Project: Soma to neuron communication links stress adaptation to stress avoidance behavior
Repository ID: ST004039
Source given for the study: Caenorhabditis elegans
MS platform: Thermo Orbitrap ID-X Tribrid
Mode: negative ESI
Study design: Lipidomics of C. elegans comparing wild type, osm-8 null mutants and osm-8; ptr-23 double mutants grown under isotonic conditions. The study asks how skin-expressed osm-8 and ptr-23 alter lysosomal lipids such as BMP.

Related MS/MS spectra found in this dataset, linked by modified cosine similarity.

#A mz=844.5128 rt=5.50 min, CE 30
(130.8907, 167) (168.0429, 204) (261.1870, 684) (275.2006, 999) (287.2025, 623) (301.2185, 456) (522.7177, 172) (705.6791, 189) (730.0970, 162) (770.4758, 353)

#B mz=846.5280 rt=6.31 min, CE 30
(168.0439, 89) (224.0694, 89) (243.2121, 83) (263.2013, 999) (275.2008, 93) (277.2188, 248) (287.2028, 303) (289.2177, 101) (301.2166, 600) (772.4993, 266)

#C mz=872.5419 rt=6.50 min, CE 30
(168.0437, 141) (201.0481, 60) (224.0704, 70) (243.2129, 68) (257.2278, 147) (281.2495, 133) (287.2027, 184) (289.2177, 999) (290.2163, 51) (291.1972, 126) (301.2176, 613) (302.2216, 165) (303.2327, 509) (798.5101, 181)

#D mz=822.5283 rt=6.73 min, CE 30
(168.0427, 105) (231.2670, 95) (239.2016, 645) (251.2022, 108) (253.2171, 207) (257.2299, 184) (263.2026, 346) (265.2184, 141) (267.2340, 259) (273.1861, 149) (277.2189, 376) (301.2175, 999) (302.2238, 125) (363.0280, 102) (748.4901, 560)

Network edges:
C = B +C2H2 (26.0138)
C = A +C2H4 (28.0291)
B = D +C2 (23.9997)

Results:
C: [M+CH3COO]- of PC 19:4_20:5, C47H76NO8P (rule-based lipid annotation). Chain lengths come from the fragments; sn-positions and double-bond positions are open.
B: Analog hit: PC 38:7 | [M+CH3COO]- | delta -16.0313 | -CH4. Formula C45H74NO8P, [M+CH3COO]-. The link is tentative.
A: phosphatidylcholine; PC 37:9; C45H72NO8P; [M+CH3COO]-.
D: Lipid: PC 35:6 (C43H74NO8P, [M+CH3COO]-).
